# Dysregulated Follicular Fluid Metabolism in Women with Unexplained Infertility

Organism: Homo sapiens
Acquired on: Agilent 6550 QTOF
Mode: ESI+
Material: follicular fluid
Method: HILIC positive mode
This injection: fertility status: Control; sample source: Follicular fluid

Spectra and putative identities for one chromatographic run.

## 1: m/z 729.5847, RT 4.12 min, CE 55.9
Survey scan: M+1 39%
104.1052 3
124.9989 16 C2H6O4P+
166.0630 3
184.0712 100 C5H15NO4P+
Call: Level 3: SM 36:2;O2 | C41H81N2O6P | [M+H]+.

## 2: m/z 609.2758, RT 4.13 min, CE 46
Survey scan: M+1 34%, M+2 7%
104.1050 6
131.0723 5
159.0653 6
167.0697 5 C9H11O3+
174.0902 62 C11H12NO+
186.0885 6
192.1010 10 C11H14NO2+
195.0630 100 C10H11O4+
200.1052 6 C13H14NO+
204.1015 9
236.1259 8 C13H18NO3+
276.1337 6
327.0707 5
336.1553 5 C21H22NO3+
348.1552 7 C22H22NO3+
365.1819 11 C22H25N2O3+
397.2094 8 C23H29N2O4+
448.1906 7
Call: C33H40N2O9, [M+H]+: Reserpine or an isomer (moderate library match). COC(=O)C1C2CC3c4[nH]c5cc(OC)ccc5c4CCN3CC2CC(OC(=O)c2cc(OC)c(OC)c(OC)c2)C1OC. Belongs to Yohimbine alkaloids.

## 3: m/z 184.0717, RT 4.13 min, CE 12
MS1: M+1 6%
102.0539 9
104.1063 7 C5H14NO+ loss of HPO3
113.1061 3
114.0533 2
114.1014 1
124.9986 48 C2H6O4P+ loss of C3H9N
139.1194 2
166.0634 5
166.0941 3
184.0712 100 precursor
Call: Ion formula C5H15NO4P+; adduct and structure open. Possibly formed in the source.

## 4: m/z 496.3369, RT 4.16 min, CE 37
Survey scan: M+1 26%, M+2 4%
104.1059 48 C5H14NO+
124.9979 9 C2H6O4P+
166.0623 3
184.0720 100 C5H15NO4P+
Call: lysophosphatidylcholine; LPC 16:0; C24H50NO7P; [M+H]+.

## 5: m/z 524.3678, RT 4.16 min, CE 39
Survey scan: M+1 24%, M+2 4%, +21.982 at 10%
104.1059 41 C5H14NO+
124.9988 14 C2H6O4P+
166.0626 4
184.0717 100 C5H15NO4P+
185.0748 4
Call: Lipid: LPC 18:0 (C26H54NO7P, [M+H]+). The spectrum gives chain length, not branching or attachment site.

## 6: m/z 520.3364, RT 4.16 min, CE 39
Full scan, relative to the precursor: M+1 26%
104.1054 48 C5H14NO+
124.9983 17 C2H6O4P+
184.0715 100 C5H15NO4P+
Call: Fragments are those of a lysophosphatidylcholine. Mass fits LPC 18:2, C26H50NO7P, as [M+H]+.

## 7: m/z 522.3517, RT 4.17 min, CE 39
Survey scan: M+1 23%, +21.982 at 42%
104.1056 39 C5H14NO+
124.9988 16 C2H6O4P+
184.0717 100 C5H15NO4P+
185.0741 4
Call: Lipid: LPC 18:1 (C26H52NO7P, [M+H]+).

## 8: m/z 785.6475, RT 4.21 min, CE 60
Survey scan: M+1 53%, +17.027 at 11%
124.9983 15 C2H6O4P+
184.0717 100 C5H15NO4P+
Call: [M+H]+ of SM 40:2;O2, C45H89N2O6P.

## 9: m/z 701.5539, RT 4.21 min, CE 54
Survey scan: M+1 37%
104.1053 4 C5H14NO+
124.9979 14
184.0714 100 C5H15NO4P+
Call: [M+H]+ of SM 34:2;O2, C39H77N2O6P.

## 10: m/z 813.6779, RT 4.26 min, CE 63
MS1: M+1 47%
104.1041 3
124.9989 26 C2H6O4P+
184.0720 100 C5H15NO4P+
185.0743 4
Call: Level 3: SM 42:2;O2 | C47H93N2O6P | [M+H]+. Only the total of carbons and double bonds is known.

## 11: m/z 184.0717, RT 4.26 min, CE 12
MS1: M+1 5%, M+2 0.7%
104.1055 6 C5H14NO+ loss of HPO3
114.1005 4
124.9979 54 C2H6O4P+ loss of C3H9N
126.0031 2
142.0931 2
166.0593 5
184.0710 100 precursor
Call: Ion formula C5H15NO4P+; adduct and structure open. Possibly formed in the source.

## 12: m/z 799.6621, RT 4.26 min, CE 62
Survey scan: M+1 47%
104.1048 7
124.9980 19
150.1326 5
184.0716 100 C5H15NO4P+
Call: Fragments are those of a sphingomyelin. Mass fits SM 41:2;O2, C46H91N2O6P, as [M+H]+.

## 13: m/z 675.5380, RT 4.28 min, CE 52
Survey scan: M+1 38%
104.1049 4
124.9986 12 C2H6O4P+
184.0718 100 C5H15NO4P+
Call: Fragments are those of a sphingomyelin. Mass fits SM 32:1;O2, C37H75N2O6P, as [M+H]+.

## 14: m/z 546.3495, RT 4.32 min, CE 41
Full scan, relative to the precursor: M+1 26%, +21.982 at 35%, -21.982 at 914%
104.1056 43 C5H14NO+
124.9983 22
166.0600 5
184.0715 100
185.0754 4
Call: Ion formula C26H54NNaO7P+; adduct and structure open. Another ion of the same compound would help confirm this.

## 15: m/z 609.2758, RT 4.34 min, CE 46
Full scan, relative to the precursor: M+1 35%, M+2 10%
104.1061 11
144.0794 8
150.0899 7
167.0703 9
174.0895 96 C11H12NO+
175.0899 7
184.0363 8
184.0723 17
188.1029 12
192.0984 18
195.0631 100 C10H11O4+
236.1258 17 C13H18NO3+
237.1109 7
326.2136 7
327.0720 14
336.1535 8
365.1815 17 C22H25N2O3+
397.2113 9 C28H29O2+
Call: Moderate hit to Reserpine, c1c(C(=O)OC2CC3CN4CCc5c([nH]c6cc(OC)ccc56)C4CC3C(C(=O)OC)C2OC)cc(OC)c(OC)c1OC; C33H40N2O9 as [M+H]+. The formula is firmer than the structure.

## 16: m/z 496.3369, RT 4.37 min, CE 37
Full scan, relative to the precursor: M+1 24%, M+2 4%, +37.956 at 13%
104.1061 37 C5H14NO+
124.9988 14 C2H6O4P+
166.0624 3
184.0722 100 C5H15NO4P+
185.0753 4
Call: [M+H]+ of LPC 16:0, C24H50NO7P (rule-based lipid annotation).

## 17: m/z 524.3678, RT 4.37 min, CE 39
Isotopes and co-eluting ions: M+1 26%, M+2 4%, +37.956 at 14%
104.1058 34 C5H14NO+
124.9981 13 C2H6O4P+
166.0602 4
184.0723 100 C5H15NO4P+
185.0742 6
Call: LPC 18:0, C26H54NO7P, [M+H]+; lysophosphatidylcholine by its class-specific fragments.

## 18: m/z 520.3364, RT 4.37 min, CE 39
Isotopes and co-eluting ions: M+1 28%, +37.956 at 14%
104.1059 23 C5H14NO+
124.9982 16 C2H6O4P+
166.0620 4 C5H13NO3P+
184.0715 100 C5H15NO4P+
Call: Lipid: LPC 18:2 (C26H50NO7P, [M+H]+). The chain is known only by its carbons and double bonds.

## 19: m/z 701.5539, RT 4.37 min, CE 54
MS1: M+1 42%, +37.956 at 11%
124.9975 13 C4HN2O3+
184.0718 100 C5H15NO4P+
Call: [M+H]+ of SM 34:2;O2, C39H77N2O6P (rule-based lipid annotation).

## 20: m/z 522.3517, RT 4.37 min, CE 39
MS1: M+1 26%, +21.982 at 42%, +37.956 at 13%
104.1058 31 C5H14NO+
124.9987 17 C2H6O4P+
184.0721 100 C5H15NO4P+
185.0763 3
Call: Level 3: LPC 18:1 | C26H52NO7P | [M+H]+.

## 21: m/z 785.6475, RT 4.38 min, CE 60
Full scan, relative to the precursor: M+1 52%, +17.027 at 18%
124.9981 21 C2H6O4P+
184.0717 100 C5H15NO4P+
185.0742 4
Call: Fragments are those of a sphingomyelin. Mass fits SM 40:2;O2, C45H89N2O6P, as [M+H]+.

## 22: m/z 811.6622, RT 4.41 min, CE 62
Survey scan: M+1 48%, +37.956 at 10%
124.9973 14 C4HN2O3+
184.0712 100 C5H15NO4P+
Call: Fragments are those of a sphingomyelin. Mass fits SM 42:3;O2, C47H91N2O6P, as [M+H]+.

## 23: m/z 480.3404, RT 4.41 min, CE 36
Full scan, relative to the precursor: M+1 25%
100.0755 4
104.1059 100 C5H14NO+
105.1089 8
124.9982 82 C2H6O4P+
163.0132 15
166.0599 31
181.0251 28 C5H10O5P+
184.0708 51 C5H15NO4P+
215.1376 4
240.0992 11
478.3236 6
Call: Tentative: LPC O-16:1 (C24H50NO6P, [M+H]+).

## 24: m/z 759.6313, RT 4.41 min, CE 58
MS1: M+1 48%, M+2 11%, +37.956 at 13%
104.1054 3
124.9983 15 C2H6O4P+
166.0616 3
184.0718 100 C5H15NO4P+
Call: Level 3: SM 38:1;O2 | C43H87N2O6P | [M+H]+. Only the total of carbons and double bonds is known.

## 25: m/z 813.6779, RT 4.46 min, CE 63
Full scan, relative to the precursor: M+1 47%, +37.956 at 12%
104.1049 5
124.9981 18 C2H6O4P+
166.0593 5
184.0716 100 C5H15NO4P+
Call: sphingomyelin; SM 42:2;O2; C47H93N2O6P; [M+H]+. Sum composition; the individual chains are not resolved.

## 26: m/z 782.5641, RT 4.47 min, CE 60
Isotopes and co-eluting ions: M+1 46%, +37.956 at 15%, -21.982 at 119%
104.1067 10 C5H14NO+
105.0692 5 C8H9+
118.0786 4
124.8879 4
124.9978 15 C2H6O4P+
146.9818 9
156.1531 5
184.0721 100 C5H15NO4P+
184.9610 7
262.0495 8
291.1323 4 C13H24O5P+
370.7062 4
Call: [M+H]+ of PC 36:4, C44H80NO8P.

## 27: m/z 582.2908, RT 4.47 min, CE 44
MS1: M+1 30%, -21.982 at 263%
104.1059 100 C5H14NO+
105.1096 8
113.1068 4
115.0835 3
124.9971 10
127.0829 4
137.0937 3
141.1023 4
142.0968 5
143.0796 3
184.0702 22
281.1440 5
283.1068 4
Call: Ion formula C28H50KNO7P+; adduct and structure open. Another ion of the same compound would help confirm this.

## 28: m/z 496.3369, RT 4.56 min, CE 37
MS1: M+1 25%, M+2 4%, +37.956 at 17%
104.1062 63 C5H14NO+
124.9981 14 C2H6O4P+
166.0612 4
184.0719 100 C5H15NO4P+
184.1219 4
184.1434 3
185.0757 3
Call: [M+H]+ of LPC 16:0, C24H50NO7P (rule-based lipid annotation). The spectrum gives chain length, not branching or attachment site.

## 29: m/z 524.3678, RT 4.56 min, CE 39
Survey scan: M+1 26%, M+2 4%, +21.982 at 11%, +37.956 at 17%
104.1063 69 C5H14NO+
124.9987 17 C2H6O4P+
166.0615 4 C5H13NO3P+
184.0722 100 C5H15NO4P+
184.1215 4
185.0742 5
Call: lysophosphatidylcholine; LPC 18:0; C26H54NO7P; [M+H]+.
